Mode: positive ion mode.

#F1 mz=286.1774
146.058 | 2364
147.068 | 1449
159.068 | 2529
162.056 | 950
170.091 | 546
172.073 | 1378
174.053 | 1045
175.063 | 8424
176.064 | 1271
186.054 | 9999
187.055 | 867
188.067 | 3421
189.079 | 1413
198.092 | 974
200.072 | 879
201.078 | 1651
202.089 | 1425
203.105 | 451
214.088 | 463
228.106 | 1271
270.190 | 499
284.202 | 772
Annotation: Ion C18H24NO2+, likely [M+H]+ of C18H23NO2; structure open. tR 433 s.
Structure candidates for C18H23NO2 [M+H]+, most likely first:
- 0.31 1-hydroxy-2-(non-1-en-1-yl)quinolin-4-one, CCCCCCCC=Cc1cc(=O)c2ccccc2n1O
- 0.12 CCCCCCCC=Cc1[nH]c2ccccc2c(=O)c1O (in silico)
- 0.57 none of these
Assigned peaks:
- 146.058 C9H8NO+
- 162.056 C9H8NO2+
- 174.053 C10H8NO2+
- 186.054 C11H8NO2+
- 198.092 C13H12NO+
- 200.072 C12H10NO2+
- 203.105 C13H15O2+
- 214.088 C13H12NO2+

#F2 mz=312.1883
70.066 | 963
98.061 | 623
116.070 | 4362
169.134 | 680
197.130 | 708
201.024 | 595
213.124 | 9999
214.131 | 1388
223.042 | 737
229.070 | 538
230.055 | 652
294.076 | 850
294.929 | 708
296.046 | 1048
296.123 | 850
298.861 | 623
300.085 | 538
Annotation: [M+H]+ of C15H25N3O4: Val-pro-pro, CC(C)C(N)C(=O)N1CCCC1C(=O)N1CCCC1C(=O)O, or an isomer much like it. tR 94 s.
Structure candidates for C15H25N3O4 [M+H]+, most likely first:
- 0.95 Val-pro-pro, CC(C)C(N)C(=O)N1CCCC1C(=O)N1CCCC1C(=O)O
- 0.05 none of these
Assigned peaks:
- 70.066 C4H8N+
- 98.061 C5H8NO+
- 116.070 C5H10NO2+
- 169.134 C9H17N2O+
- 197.130 C10H17N2O2+
- 213.124 C10H17N2O3+

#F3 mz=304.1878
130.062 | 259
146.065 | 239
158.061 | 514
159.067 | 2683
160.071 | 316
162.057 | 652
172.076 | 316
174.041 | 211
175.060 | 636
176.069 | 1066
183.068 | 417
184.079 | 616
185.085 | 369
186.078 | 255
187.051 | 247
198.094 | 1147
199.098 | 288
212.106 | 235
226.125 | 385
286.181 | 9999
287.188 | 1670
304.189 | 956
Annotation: Ion formula C18H26NO3+; adduct and structure open. Class: Quinolines and derivatives. tR 233 s.
Assigned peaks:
- 158.061 C10H8NO+
- 162.057 C9H8NO2+
- 176.069 C10H10NO2+
- 286.181 C18H24NO2+
- 304.189 C18H26NO3+ precursor

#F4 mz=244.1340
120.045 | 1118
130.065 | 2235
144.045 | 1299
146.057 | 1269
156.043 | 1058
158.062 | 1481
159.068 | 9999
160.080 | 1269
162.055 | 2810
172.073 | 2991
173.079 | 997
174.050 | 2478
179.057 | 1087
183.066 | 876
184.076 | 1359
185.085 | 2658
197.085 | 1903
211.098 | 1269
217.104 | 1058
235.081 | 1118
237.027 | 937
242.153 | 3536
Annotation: Ion formula C15H18NO2+; adduct and structure open. tR 204 s.
Assigned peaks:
- 120.045 C7H6NO+
- 130.065 C9H8N+
- 144.045 C9H6NO+
- 156.043 C10H6NO+
- 162.055 C9H8NO2+
- 184.076 C12H10NO+

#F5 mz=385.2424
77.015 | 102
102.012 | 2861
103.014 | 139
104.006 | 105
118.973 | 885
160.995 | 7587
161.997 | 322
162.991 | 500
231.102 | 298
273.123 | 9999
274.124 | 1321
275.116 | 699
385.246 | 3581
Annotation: Ion C19H37N4S2+, likely [M+H]+ of C19H36N4S2; structure open. tR 437 s.
Structure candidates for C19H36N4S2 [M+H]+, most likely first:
- 0.37 4,6-bis(octylsulfanyl)-1,3,5-triazin-2-amine, CCCCCCCCSc1nc(N)nc(SCCCCCCCC)n1
- 0.11 6-(dioctylamino)-1H-1,3,5-triazine-2,4-dithione, CCCCCCCCN(CCCCCCCC)c1nc(=S)[nH]c(=S)[nH]1
- 0.08 6-[bis(2-ethylhexyl)amino]-1H-1,3,5-triazine-2,4-dithione, CCCCC(CC)CN(CC(CC)CCCC)c1nc(=S)[nH]c(=S)[nH]1
- 0.06 CCCCC(CC)CSc1nc(N)nc(SCC(CC)CCCC)n1 (in silico)
- 0.38 none of these
Assigned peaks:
- 118.973 C2H3N2S2+
- 273.123 C11H21N4S2+
- 385.246 C19H37N4S2+ precursor

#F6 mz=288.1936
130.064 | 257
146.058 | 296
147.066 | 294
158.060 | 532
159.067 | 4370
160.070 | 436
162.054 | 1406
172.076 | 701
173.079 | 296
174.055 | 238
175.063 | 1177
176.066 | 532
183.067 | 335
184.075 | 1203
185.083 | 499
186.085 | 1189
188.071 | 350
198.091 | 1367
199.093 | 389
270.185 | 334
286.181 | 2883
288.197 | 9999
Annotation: Ion formula C18H26NO2+; adduct and structure open. Class: Quinolines and derivatives. tR 254 s.
Assigned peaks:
- 130.064 C9H8N+
- 146.058 C9H8NO+
- 158.060 C10H8NO+
- 162.054 C9H8NO2+
- 172.076 C11H10NO+
- 174.055 C10H8NO2+
- 188.071 C11H10NO2+
- 270.185 C18H24NO+
- 288.197 C18H26NO2+ precursor

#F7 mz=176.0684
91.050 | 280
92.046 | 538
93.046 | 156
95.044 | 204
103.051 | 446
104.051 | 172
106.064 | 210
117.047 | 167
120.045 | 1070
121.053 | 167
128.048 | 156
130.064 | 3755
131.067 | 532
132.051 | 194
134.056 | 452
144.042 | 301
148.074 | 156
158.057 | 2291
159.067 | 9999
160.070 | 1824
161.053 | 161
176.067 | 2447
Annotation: Ion C10H10NO2+, likely [M+H]+ of C10H9NO2; structure open. tR 133 s.
Structure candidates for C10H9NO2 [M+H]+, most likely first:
- 0.13 Cc1cc(O)c2ccccc2[n+]1[O-] (in silico)
- 0.87 none of these
Assigned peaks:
- 120.045 C7H6NO+
- 130.064 C9H8N+

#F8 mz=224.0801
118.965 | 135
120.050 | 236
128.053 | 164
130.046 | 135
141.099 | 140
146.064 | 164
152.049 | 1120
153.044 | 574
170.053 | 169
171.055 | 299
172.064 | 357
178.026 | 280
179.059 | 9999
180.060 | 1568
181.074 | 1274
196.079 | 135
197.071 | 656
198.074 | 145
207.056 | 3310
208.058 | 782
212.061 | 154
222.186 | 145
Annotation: C13H9N3O, seen as [M+H]+; assigned to phenazine-1-carboxamide, NC(=O)c1cccc2nc3ccccc3nc12. Class: Diazanaphthalenes. tR 185 s.
Structure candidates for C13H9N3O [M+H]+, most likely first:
- 0.93 phenazine-1-carboxamide, NC(=O)c1cccc2nc3ccccc3nc12
- 0.07 none of these
Assigned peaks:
- 152.049 C11H6N+
- 179.059 C12H7N2+
- 181.074 C12H9N2+
- 197.071 C12H9N2O+
- 207.056 C13H7N2O+

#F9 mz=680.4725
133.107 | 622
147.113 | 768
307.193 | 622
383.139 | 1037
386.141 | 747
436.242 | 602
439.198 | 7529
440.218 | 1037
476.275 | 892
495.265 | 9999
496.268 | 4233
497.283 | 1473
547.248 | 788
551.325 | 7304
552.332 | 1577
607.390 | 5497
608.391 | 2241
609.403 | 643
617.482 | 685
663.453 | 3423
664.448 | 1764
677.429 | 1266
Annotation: Ion formula C42H67NO4P+; adduct and structure open. Class: Organic phosphoric acids and derivatives. tR 460 s.
Assigned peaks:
- 383.139 C22H24O4P+
- 439.198 C26H32O4P+
- 495.265 C30H40O4P+
- 497.283 C30H42O4P+
- 551.325 C34H48O4P+
- 607.390 C38H56O4P+
- 609.403 C38H58O4P+
- 663.453 C42H64O4P+
- 664.448 C41H63NO4P+

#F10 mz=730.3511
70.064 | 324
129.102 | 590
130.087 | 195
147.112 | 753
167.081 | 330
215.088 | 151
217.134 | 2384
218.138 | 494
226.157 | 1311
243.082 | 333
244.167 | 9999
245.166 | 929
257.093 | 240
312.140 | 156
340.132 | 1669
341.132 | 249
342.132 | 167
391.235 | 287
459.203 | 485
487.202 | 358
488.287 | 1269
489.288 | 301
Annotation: Ion C35H52N7O8S+, likely [M+H]+ of C35H51N7O8S; structure open. Class: Polypeptides. tR 155 s.
Structure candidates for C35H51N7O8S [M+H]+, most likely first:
- 0.22 CSCCC(NC(=O)C1CCC(=O)N1)C(=O)N1CCCC1C(=O)NC(Cc1ccccc1)C(=O)N1CCCC1C(=O)NC(CCCCN)C(=O)O (in silico)
- 0.78 none of these
Assigned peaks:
- 129.102 C6H13N2O+
- 147.112 C6H15N2O2+
- 217.134 C13H17N2O+

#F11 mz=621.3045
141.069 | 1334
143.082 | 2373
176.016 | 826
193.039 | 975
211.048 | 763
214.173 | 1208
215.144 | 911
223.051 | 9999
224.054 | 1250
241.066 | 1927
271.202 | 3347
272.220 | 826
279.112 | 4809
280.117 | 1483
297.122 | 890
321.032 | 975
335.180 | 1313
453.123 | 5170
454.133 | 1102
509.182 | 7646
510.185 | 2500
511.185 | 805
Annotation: Ion C33H51O7P2+, likely [M+H]+ of C33H50O7P2; structure open. tR 429 s.
Structure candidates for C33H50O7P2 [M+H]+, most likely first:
- 0.13 CC(C)(C)c1ccc(OP2OCC3(CO2)COP(=O)(Oc2ccc(C(C)(C)C)cc2C(C)(C)C)OC3)c(C(C)(C)C)c1
- 0.87 none of these
Assigned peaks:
- 215.144 C15H19O+
- 297.122 C15H22O4P+
- 453.123 C21H27O7P2+
- 509.182 C25H35O7P2+

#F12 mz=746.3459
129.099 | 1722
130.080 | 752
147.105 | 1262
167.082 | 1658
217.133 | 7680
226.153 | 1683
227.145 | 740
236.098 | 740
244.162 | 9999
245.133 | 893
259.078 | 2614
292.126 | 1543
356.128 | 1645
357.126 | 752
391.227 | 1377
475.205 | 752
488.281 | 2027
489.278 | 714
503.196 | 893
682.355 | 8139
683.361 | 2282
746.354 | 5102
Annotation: Ion C35H52N7O9S+, likely [M+H]+ of C35H51N7O9S; structure open. Class: Polypeptides. tR 134 s.
Structure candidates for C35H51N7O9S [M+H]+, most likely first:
- 0.19 CS(=O)CCC(NC(=O)C1CCC(=O)N1)C(=O)N1CCCC1C(=O)NC(Cc1ccccc1)C(=O)N1CCCC1C(=O)NC(CCCCN)C(=O)O (in silico)
- 0.81 none of these
Assigned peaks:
- 167.082 C8H11N2O2+
- 217.133 C13H17N2O+
- 746.354 C35H52N7O9S+ precursor

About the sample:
Organism: Pseudomonas aeruginosa
Instrument: microTOF LC
Run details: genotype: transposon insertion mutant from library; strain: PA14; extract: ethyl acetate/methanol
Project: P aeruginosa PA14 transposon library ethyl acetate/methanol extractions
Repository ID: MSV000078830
